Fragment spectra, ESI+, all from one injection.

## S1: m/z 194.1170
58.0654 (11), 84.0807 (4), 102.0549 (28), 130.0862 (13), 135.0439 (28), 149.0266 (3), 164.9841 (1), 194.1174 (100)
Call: Composition C11H16NO2+; not identified further. Confidence 0.98. It comes off at 0.7 min.
Peaks:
58.0654 = C3H8N+
84.0807 = C5H10N+
102.0549 = C4H8NO2+
130.0862 = C6H12NO2+
135.0439 = C8H7O2+
194.1174 = C11H16NO2+ precursor

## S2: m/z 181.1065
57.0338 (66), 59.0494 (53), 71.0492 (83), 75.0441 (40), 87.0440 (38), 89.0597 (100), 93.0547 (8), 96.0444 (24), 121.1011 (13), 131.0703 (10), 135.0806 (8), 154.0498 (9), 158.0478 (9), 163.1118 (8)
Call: Likely formula C7H16O5 ([M+H]+, ion C7H17O5+). Confidence 0.98. It comes off at 0.7 min.
Peaks:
57.0338 = C3H5O+
59.0494 = C3H7O+
71.0492 = C4H7O+
75.0441 = C3H7O2+
87.0440 = C4H7O2+
89.0597 = C4H9O2+
93.0547 = C3H9O3+
131.0703 = C6H11O3+
Structure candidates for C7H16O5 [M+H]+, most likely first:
3-(2-hydroxy-3-methoxypropoxy)propane-1,2-diol, COCC(O)COCC(O)CO, p=7%
3-[(2S)-3-hydroxy-2-methoxypropoxy]propane-1,2-diol, COC(CO)COCC(O)CO, p=4%
not listed, p=89%

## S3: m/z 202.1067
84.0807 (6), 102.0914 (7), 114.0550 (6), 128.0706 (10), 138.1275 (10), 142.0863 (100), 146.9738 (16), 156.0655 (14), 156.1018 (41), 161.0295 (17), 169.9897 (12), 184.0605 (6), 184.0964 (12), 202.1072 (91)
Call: Composition C9H16NO4+; not identified further. Confidence 1.00. It comes off at 0.7 min.
Peaks:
84.0807 = C5H10N+
102.0914 = C5H12NO+
114.0550 = C5H8NO2+
128.0706 = C6H10NO2+
142.0863 = C7H12NO2+
156.0655 = C7H10NO3+
156.1018 = C8H14NO2+
184.0964 = C9H14NO3+
202.1072 = C9H16NO4+ precursor

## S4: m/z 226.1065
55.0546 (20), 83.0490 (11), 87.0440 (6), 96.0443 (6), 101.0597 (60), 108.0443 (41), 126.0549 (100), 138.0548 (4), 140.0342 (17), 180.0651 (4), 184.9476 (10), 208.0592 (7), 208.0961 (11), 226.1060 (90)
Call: Likely formula C11H15NO4 ([M+H]+, ion C11H16NO4+). Confidence 0.84. It comes off at 0.7 min.
Peaks:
55.0546 = C4H7+
83.0490 = C5H7O+
87.0440 = C4H7O2+
96.0443 = C5H6NO+
101.0597 = C5H9O2+
108.0443 = C6H6NO+
126.0549 = C6H8NO2+
140.0342 = C6H6NO3+
180.0651 = C9H10NO3+
208.0961 = C11H14NO3+
226.1060 = C11H16NO4+ precursor

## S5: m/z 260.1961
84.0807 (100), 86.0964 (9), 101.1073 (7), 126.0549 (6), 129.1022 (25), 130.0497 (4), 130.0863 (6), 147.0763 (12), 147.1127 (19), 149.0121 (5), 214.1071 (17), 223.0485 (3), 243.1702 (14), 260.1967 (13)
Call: [M+H]+ of C12H25N3O3: H-Lys-Leu-OH, CC(C)CC(NC(=O)C(N)CCCCN)C(=O)O, or an isomer much like it. Confidence 0.92. It comes off at 0.8 min.
Peaks:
84.0807 = C5H10N+
86.0964 = C5H12N+
101.1073 = C5H13N2+
126.0549 = C6H8NO2+
129.1022 = C6H13N2O+
130.0497 = C5H8NO3+
130.0863 = C6H12NO2+
147.0763 = C5H11N2O3+
147.1127 = C6H15N2O2+
243.1702 = C12H23N2O3+
260.1967 = C12H26N3O3+ precursor
Structure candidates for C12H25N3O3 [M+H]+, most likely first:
H-Lys-Leu-OH, CC(C)CC(NC(=O)C(N)CCCCN)C(=O)O, p=28%
Lysyl-Isoleucine, CCC(C)C(NC(=O)C(N)CCCCN)C(=O)O, p=4%
not listed, p=68%

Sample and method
Sample origin: Gorilla gorilla
MS platform: Q Exactive
Study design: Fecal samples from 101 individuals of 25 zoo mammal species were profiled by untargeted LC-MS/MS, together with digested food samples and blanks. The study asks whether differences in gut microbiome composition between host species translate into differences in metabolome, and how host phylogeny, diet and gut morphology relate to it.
Extract: 50% methanol
Method: LC-MS/MS, Q Exactive, DDA
Material: feces
Data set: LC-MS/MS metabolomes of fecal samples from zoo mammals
